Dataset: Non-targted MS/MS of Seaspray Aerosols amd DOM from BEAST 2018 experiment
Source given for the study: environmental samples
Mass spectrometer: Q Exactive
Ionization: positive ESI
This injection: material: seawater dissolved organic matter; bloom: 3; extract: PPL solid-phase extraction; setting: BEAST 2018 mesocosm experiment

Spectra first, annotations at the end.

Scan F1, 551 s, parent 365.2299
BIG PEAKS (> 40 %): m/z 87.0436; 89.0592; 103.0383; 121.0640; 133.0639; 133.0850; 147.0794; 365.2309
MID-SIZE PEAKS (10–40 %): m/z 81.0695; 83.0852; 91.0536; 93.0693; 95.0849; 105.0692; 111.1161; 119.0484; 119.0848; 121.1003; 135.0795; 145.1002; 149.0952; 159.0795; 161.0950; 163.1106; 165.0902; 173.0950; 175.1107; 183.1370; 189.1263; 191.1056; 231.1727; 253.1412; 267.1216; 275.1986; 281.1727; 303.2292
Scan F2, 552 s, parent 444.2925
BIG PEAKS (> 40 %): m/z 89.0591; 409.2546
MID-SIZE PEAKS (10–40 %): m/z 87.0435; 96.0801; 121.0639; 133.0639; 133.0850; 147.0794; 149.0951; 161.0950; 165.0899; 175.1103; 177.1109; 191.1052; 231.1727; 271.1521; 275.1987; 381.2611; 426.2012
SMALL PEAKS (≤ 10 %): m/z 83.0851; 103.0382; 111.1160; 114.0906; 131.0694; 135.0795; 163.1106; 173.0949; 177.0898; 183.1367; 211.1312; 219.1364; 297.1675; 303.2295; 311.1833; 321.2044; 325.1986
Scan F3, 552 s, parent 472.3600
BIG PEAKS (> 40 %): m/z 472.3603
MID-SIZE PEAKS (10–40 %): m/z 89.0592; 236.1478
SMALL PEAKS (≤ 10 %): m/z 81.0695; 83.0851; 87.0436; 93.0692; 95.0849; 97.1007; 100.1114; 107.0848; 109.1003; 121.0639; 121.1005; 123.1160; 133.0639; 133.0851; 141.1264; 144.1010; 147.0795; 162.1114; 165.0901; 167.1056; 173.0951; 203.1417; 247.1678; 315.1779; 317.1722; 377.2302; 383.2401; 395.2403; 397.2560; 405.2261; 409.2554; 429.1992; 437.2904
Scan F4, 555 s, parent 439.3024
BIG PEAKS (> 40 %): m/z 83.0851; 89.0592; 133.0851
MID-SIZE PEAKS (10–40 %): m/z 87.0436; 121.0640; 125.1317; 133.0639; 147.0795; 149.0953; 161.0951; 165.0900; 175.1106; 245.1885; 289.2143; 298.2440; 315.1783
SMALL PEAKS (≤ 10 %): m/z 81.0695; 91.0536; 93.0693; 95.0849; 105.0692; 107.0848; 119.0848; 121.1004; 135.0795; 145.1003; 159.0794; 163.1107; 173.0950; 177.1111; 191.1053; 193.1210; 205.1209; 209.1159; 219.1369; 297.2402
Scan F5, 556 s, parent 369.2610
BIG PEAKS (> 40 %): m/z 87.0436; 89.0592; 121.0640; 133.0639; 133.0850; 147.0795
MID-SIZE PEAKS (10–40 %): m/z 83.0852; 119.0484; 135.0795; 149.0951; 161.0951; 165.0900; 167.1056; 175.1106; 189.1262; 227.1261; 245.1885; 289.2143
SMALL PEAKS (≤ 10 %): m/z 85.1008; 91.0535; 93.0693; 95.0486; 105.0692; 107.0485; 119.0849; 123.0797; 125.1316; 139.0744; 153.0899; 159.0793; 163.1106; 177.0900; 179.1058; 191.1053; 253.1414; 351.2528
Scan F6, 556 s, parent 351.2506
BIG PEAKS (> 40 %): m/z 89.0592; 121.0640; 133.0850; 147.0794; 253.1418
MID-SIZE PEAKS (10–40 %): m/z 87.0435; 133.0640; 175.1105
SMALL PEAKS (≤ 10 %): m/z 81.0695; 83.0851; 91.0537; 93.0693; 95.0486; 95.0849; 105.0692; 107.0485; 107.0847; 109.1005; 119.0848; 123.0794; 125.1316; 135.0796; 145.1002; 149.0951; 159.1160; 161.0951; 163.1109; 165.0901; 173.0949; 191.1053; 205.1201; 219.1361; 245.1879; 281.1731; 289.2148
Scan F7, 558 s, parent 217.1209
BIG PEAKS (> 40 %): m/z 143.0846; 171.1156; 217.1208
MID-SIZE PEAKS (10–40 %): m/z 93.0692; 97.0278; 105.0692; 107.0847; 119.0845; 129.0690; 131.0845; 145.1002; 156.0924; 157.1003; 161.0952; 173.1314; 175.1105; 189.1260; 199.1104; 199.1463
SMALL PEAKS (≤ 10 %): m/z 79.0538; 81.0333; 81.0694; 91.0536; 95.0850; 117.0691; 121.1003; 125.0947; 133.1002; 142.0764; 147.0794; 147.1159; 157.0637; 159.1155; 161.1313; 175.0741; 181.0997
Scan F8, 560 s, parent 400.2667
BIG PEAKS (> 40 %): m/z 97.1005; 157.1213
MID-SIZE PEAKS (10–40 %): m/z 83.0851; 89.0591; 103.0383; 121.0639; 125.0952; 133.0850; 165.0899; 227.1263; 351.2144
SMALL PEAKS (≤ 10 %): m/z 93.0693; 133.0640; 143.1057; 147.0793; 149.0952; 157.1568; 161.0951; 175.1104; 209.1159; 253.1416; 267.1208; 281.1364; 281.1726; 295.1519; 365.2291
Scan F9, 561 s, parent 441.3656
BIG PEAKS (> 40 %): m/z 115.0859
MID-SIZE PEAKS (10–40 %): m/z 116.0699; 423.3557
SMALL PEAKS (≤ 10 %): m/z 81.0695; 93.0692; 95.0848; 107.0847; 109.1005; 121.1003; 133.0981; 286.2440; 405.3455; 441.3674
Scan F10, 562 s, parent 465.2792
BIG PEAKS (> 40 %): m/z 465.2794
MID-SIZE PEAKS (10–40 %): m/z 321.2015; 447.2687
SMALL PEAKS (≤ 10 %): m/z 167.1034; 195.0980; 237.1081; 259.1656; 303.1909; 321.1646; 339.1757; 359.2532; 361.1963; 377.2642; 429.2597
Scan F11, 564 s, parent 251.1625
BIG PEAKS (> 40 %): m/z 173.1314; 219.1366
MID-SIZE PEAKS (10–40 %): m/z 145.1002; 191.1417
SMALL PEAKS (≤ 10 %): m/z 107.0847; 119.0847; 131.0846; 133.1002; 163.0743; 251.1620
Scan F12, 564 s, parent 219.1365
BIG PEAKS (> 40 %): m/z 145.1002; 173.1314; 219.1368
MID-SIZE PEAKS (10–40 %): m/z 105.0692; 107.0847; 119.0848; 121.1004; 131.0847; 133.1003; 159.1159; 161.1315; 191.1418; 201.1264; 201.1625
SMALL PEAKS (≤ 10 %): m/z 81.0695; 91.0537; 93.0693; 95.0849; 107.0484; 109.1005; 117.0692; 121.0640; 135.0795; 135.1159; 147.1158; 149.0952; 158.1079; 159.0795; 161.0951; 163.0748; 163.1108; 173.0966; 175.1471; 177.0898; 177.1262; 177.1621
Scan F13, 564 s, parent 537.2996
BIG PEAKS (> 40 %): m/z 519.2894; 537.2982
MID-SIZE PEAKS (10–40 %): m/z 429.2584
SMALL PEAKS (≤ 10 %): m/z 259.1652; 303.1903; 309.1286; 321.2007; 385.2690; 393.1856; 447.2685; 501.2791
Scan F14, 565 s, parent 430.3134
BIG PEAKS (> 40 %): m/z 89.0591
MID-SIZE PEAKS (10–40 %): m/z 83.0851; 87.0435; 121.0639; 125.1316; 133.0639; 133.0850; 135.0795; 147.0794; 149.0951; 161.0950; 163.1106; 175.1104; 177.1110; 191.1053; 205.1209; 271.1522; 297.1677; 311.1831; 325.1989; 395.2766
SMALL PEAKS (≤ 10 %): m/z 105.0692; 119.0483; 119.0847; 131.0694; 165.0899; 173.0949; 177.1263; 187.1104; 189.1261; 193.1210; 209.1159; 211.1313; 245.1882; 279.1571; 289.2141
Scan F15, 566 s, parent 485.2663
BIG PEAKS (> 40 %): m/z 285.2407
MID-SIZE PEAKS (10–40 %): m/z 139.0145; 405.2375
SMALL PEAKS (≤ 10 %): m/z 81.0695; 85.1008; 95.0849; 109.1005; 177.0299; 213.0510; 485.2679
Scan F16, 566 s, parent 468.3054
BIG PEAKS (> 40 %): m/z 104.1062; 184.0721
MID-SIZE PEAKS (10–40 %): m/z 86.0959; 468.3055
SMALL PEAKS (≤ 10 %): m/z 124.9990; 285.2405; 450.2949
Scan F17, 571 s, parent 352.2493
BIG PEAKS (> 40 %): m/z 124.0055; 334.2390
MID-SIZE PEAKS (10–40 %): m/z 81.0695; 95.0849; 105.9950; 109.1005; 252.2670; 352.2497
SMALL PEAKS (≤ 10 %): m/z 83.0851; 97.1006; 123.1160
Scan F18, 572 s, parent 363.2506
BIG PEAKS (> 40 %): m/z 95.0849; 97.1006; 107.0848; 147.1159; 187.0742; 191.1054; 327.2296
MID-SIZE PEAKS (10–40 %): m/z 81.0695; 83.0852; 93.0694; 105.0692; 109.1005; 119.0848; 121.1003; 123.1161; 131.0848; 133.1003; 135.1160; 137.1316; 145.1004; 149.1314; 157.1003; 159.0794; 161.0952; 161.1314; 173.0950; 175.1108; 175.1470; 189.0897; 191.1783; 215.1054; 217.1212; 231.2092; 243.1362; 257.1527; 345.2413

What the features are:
F1 (365.2299): The ion is C21H33O5+.
Fragment ions: 81.0695 = C6H9+; 83.0852 = C6H11+; 87.0436 = C4H7O2+; 91.0536 = C7H7+; 93.0693 = C7H9+; 95.0849 = C7H11+; 103.0383 = C4H7O3+; 105.0692 = C8H9+; 111.1161 = C8H15+; 119.0484 = C8H7O+; 119.0848 = C9H11+; 121.0640 = C8H9O+; 121.1003 = C9H13+; 133.0639 = C9H9O+; 135.0795 = C9H11O+; 145.1002 = C11H13+; 147.0794 = C10H11O+; 149.0952 = C10H13O+; 159.0795 = C11H11O+; 161.0950 = C11H13O+; 163.1106 = C11H15O+; 165.0902 = C10H13O2+; 173.0950 = C12H13O+; 175.1107 = C12H15O+; 183.1370 = C11H19O2+; 189.1263 = C13H17O+; 191.1056 = C12H15O2+; 231.1727 = C16H23O+; 253.1412 = C14H21O4+; 267.1216 = C14H19O5+; 275.1986 = C18H27O2+; 281.1727 = C16H25O4+; 303.2292 = C20H31O2+; 365.2309 = C21H33O5+ (precursor)
F2 (444.2925): The ion is C23H42NO7+.
Fragment ions: 83.0851 = C6H11+; 87.0435 = C4H7O2+; 89.0591 = C4H9O2+; 103.0382 = C4H7O3+; 111.1160 = C8H15+; 121.0639 = C8H9O+; 131.0694 = C6H11O3+; 133.0639 = C9H9O+; 133.0850 = C6H13O3+; 135.0795 = C9H11O+; 147.0794 = C10H11O+; 149.0951 = C10H13O+; 161.0950 = C11H13O+; 163.1106 = C11H15O+; 165.0899 = C10H13O2+; 173.0949 = C12H13O+; 175.1103 = C12H15O+; 177.1109 = C8H17O4+; 183.1367 = C11H19O2+; 191.1052 = C12H15O2+; 219.1364 = C14H19O2+; 231.1727 = C16H23O+; 271.1521 = C14H23O5+; 297.1675 = C16H25O5+; 303.2295 = C20H31O2+; 311.1833 = C17H27O5+; 325.1986 = C18H29O5+; 381.2611 = C22H37O5+; 409.2546 = C23H37O6+
F3 (472.3600): [M+H]+ of LDGTS 16:1, C26H49NO6 (rule-based lipid annotation). The chain is known only by its carbons and double bonds.
Fragment ions: 81.0695 = C6H9+; 83.0851 = C6H11+; 87.0436 = C4H7O2+; 93.0692 = C7H9+; 95.0849 = C7H11+; 97.1007 = C7H13+; 100.1114 = C6H14N+; 107.0848 = C8H11+; 109.1003 = C8H13+; 121.0639 = C8H9O+; 121.1005 = C9H13+; 123.1160 = C9H15+; 133.0639 = C9H9O+; 141.1264 = C9H17O+; 144.1010 = C7H14NO2+; 147.0795 = C10H11O+; 162.1114 = C7H16NO3+; 165.0901 = C10H13O2+; 167.1056 = C10H15O2+; 173.0951 = C12H13O+; 203.1417 = C14H19O+; 236.1478 = C10H22NO5+; 247.1678 = C16H23O2+; 315.1779 = C16H27O6+; 472.3603 = C26H50NO6+ (precursor)
F4 (439.3024): Ion C25H43O6+, likely [M+H]+ of C25H42O6; structure open.
Fragment ions: 81.0695 = C6H9+; 83.0851 = C6H11+; 87.0436 = C4H7O2+; 91.0536 = C7H7+; 93.0693 = C7H9+; 95.0849 = C7H11+; 105.0692 = C8H9+; 107.0848 = C8H11+; 119.0848 = C9H11+; 121.0640 = C8H9O+; 125.1317 = C9H17+; 133.0639 = C9H9O+; 135.0795 = C9H11O+; 145.1003 = C11H13+; 147.0795 = C10H11O+; 149.0953 = C10H13O+; 159.0794 = C11H11O+; 161.0951 = C11H13O+; 163.1107 = C11H15O+; 165.0900 = C10H13O2+; 173.0950 = C12H13O+; 175.1106 = C12H15O+; 191.1053 = C12H15O2+; 193.1210 = C12H17O2+; 205.1209 = C13H17O2+; 209.1159 = C12H17O3+; 219.1369 = C14H19O2+; 245.1885 = C17H25O+; 289.2143 = C19H29O2+; 297.2402 = C18H33O3+; 315.1783 = C16H27O6+
F5 (369.2610): Ion C21H37O5+, likely [M+H]+ of C21H36O5; structure open.
Fragment ions: 83.0852 = C6H11+; 85.1008 = C6H13+; 87.0436 = C4H7O2+; 91.0535 = C7H7+; 93.0693 = C7H9+; 95.0486 = C6H7O+; 105.0692 = C8H9+; 107.0485 = C7H7O+; 119.0484 = C8H7O+; 119.0849 = C9H11+; 121.0640 = C8H9O+; 123.0797 = C8H11O+; 125.1316 = C9H17+; 133.0639 = C9H9O+; 135.0795 = C9H11O+; 139.0744 = C8H11O2+; 147.0795 = C10H11O+; 149.0951 = C10H13O+; 153.0899 = C9H13O2+; 159.0793 = C11H11O+; 161.0951 = C11H13O+; 163.1106 = C11H15O+; 165.0900 = C10H13O2+; 167.1056 = C10H15O2+; 175.1106 = C12H15O+; 177.0900 = C11H13O2+; 179.1058 = C11H15O2+; 189.1262 = C13H17O+; 191.1053 = C12H15O2+; 227.1261 = C12H19O4+; 253.1414 = C14H21O4+; 289.2143 = C19H29O2+
F6 (351.2506): The ion is C21H35O4+.
Fragment ions: 83.0851 = C6H11+; 87.0435 = C4H7O2+; 91.0537 = C7H7+; 93.0693 = C7H9+; 105.0692 = C8H9+; 107.0485 = C7H7O+; 109.1005 = C8H13+; 119.0848 = C9H11+; 121.0640 = C8H9O+; 133.0640 = C9H9O+; 135.0796 = C9H11O+; 147.0794 = C10H11O+; 149.0951 = C10H13O+; 161.0951 = C11H13O+; 165.0901 = C10H13O2+; 175.1105 = C12H15O+; 191.1053 = C12H15O2+; 245.1879 = C17H25O+; 253.1418 = C14H21O4+; 281.1731 = C16H25O4+; 289.2148 = C19H29O2+
F7 (217.1209): The ion is C14H17O2+.
Fragment ions: 79.0538 = C6H7+; 81.0333 = C5H5O+; 81.0694 = C6H9+; 91.0536 = C7H7+; 93.0692 = C7H9+; 95.0850 = C7H11+; 97.0278 = C5H5O2+; 105.0692 = C8H9+; 107.0847 = C8H11+; 117.0691 = C9H9+; 119.0845 = C9H11+; 121.1003 = C9H13+; 125.0947 = C8H13O+; 129.0690 = C10H9+; 131.0845 = C10H11+; 133.1002 = C10H13+; 143.0846 = C11H11+; 145.1002 = C11H13+; 147.0794 = C10H11O+; 147.1159 = C11H15+; 156.0924 = C12H12+•; 157.0637 = C11H9O+; 157.1003 = C12H13+; 159.1155 = C12H15+; 161.0952 = C11H13O+; 161.1313 = C12H17+; 171.1156 = C13H15+; 173.1314 = C13H17+; 175.0741 = C11H11O2+; 175.1105 = C12H15O+; 181.0997 = C14H13+; 189.1260 = C13H17O+; 199.1104 = C14H15O+; 217.1208 = C14H17O2+ (precursor)
F8 (400.2667): Ion C21H38NO6+, likely [M+NH4]+ of C21H34O6; structure open.
Fragment ions: 83.0851 = C6H11+; 97.1005 = C7H13+; 103.0383 = C4H7O3+; 121.0639 = C8H9O+; 125.0952 = C8H13O+; 133.0640 = C9H9O+; 143.1057 = C8H15O2+; 147.0793 = C10H11O+; 157.1213 = C9H17O2+; 157.1568 = C10H21O+; 165.0899 = C10H13O2+; 209.1159 = C12H17O3+; 227.1263 = C12H19O4+; 351.2144 = C20H31O5+; 365.2291 = C21H33O5+
F9 (441.3656): Ion C25H49N2O4+, likely [M+H]+ of C25H48N2O4; structure open. Class: Carboxylic acids and derivatives.
Fragment ions: 81.0695 = C6H9+; 95.0848 = C7H11+; 107.0847 = C8H11+; 109.1005 = C8H13+; 115.0859 = C5H11N2O+; 116.0699 = C5H10NO2+; 405.3455 = C25H45N2O2+; 423.3557 = C25H47N2O3+; 441.3674 = C25H49N2O4+ (precursor)
F10 (465.2792): Ion C24H42NaO7+, likely [M+Na]+ of C24H42O7; structure open.
Fragment ions: 167.1034 = C8H16NaO2+; 195.0980 = C9H16NaO3+; 237.1081 = C11H18NaO4+; 303.1909 = C17H28NaO3+; 321.1646 = C16H26NaO5+; 321.2015 = C17H30NaO4+; 339.1757 = C16H28NaO6+; 359.2532 = C21H36NaO3+; 361.1963 = C19H30NaO5+; 447.2687 = C24H40NaO6+; 465.2794 = C24H42NaO7+ (precursor)
F11 (251.1625): Ion C15H23O3+, likely [M+H]+ of C15H22O3; structure open.
Possible structures for C15H22O3 [M+H]+ (probability): 0.06 C=C1C2CCC(C)(C)C1CCC(=O)C2C(=O)OC; 0.04 3-(2-adamantyl)-2-(methoxymethyl)prop-2-enoic acid, COCC(=CC1C2CC3CC(C2)CC1C3)C(=O)O; 0.90 other
Fragment ions: 131.0846 = C10H11+; 145.1002 = C11H13+; 173.1314 = C13H17+; 191.1417 = C13H19O+; 219.1366 = C14H19O2+; 251.1620 = C15H23O3+ (precursor)
F12 (219.1365): The ion is C14H19O2+. Possibly an in-source product of F11.
Fragment ions: 81.0695 = C6H9+; 91.0537 = C7H7+; 93.0693 = C7H9+; 95.0849 = C7H11+; 105.0692 = C8H9+; 107.0484 = C7H7O+; 107.0847 = C8H11+; 109.1005 = C8H13+; 117.0692 = C9H9+; 119.0848 = C9H11+; 121.0640 = C8H9O+; 121.1004 = C9H13+; 131.0847 = C10H11+; 133.1003 = C10H13+; 135.0795 = C9H11O+; 135.1159 = C10H15+; 145.1002 = C11H13+; 147.1158 = C11H15+; 149.0952 = C10H13O+; 159.0795 = C11H11O+; 159.1159 = C12H15+; 161.0951 = C11H13O+; 161.1315 = C12H17+; 163.0748 = C10H11O2+; 163.1108 = C11H15O+; 173.1314 = C13H17+; 175.1471 = C13H19+; 177.0898 = C11H13O2+; 177.1262 = C12H17O+; 191.1418 = C13H19O+; 201.1264 = C14H17O+; 219.1368 = C14H19O2+ (precursor)
F13 (537.2996): Ion C27H46NaO9+, likely [M+Na]+ of C27H46O9; structure open.
Fragment ions: 303.1903 = C17H28NaO3+; 309.1286 = C14H22NaO6+; 321.2007 = C17H30NaO4+; 385.2690 = C23H38NaO3+; 393.1856 = C19H30NaO7+; 429.2584 = C24H38NaO5+; 447.2685 = C24H40NaO6+; 519.2894 = C27H44NaO8+; 537.2982 = C27H46NaO9+ (precursor)
F14 (430.3134): Ion C23H44NO6+, likely [M+NH4]+ of C23H40O6; structure open.
Fragment ions: 83.0851 = C6H11+; 87.0435 = C4H7O2+; 105.0692 = C8H9+; 119.0483 = C8H7O+; 119.0847 = C9H11+; 121.0639 = C8H9O+; 125.1316 = C9H17+; 131.0694 = C6H11O3+; 133.0639 = C9H9O+; 135.0795 = C9H11O+; 147.0794 = C10H11O+; 149.0951 = C10H13O+; 161.0950 = C11H13O+; 163.1106 = C11H15O+; 165.0899 = C10H13O2+; 173.0949 = C12H13O+; 175.1104 = C12H15O+; 177.1263 = C12H17O+; 187.1104 = C13H15O+; 189.1261 = C13H17O+; 191.1053 = C12H15O2+; 193.1210 = C12H17O2+; 205.1209 = C13H17O2+; 209.1159 = C12H17O3+; 211.1313 = C12H19O3+; 271.1522 = C14H23O5+; 395.2766 = C23H39O5+
F15 (485.2663): Not annotated.
F16 (468.3054): Level 3: LPC 14:0 | C22H46NO7P | [M+H]+.
Fragment ions: 86.0959 = C5H12N+; 104.1062 = C5H14NO+; 124.9990 = C2H6O4P+; 184.0721 = C5H15NO4P+; 450.2949 = C22H45NO6P+; 468.3055 = C22H47NO7P+ (precursor)
F17 (352.2493): Ion C17H38NO4S+, likely [M+H]+ of C17H37NO4S; structure open. Class: Organic sulfonic acids and derivatives.
Possible structures for C17H37NO4S [M+H]+ (probability): 0.30 Capnine, CC(C)CCCCCCCCCCCC(O)C(N)CS(=O)(=O)O; 0.08 CCCCCCCCCCCCCCC(O)C(N)CS(=O)(=O)O (in silico); 0.62 other
Fragment ions: 81.0695 = C6H9+; 83.0851 = C6H11+; 95.0849 = C7H11+; 97.1006 = C7H13+; 105.9950 = C2H4NO2S+; 109.1005 = C8H13+; 123.1160 = C9H15+; 124.0055 = C2H6NO3S+; 252.2670 = C17H34N+; 334.2390 = C17H36NO3S+; 352.2497 = C17H38NO4S+ (precursor)
F18 (363.2506): The ion is C22H35O4+.
Fragment ions: 81.0695 = C6H9+; 83.0852 = C6H11+; 93.0694 = C7H9+; 95.0849 = C7H11+; 97.1006 = C7H13+; 105.0692 = C8H9+; 107.0848 = C8H11+; 109.1005 = C8H13+; 119.0848 = C9H11+; 121.1003 = C9H13+; 123.1161 = C9H15+; 131.0848 = C10H11+; 133.1003 = C10H13+; 135.1160 = C10H15+; 137.1316 = C10H17+; 145.1004 = C11H13+; 147.1159 = C11H15+; 149.1314 = C11H17+; 157.1003 = C12H13+; 159.0794 = C11H11O+; 161.0952 = C11H13O+; 161.1314 = C12H17+; 173.0950 = C12H13O+; 175.1108 = C12H15O+; 175.1470 = C13H19+; 187.0742 = C12H11O2+; 189.0897 = C12H13O2+; 191.1054 = C12H15O2+; 191.1783 = C14H23+; 217.1212 = C14H17O2+; 231.2092 = C17H27+; 327.2296 = C22H31O2+
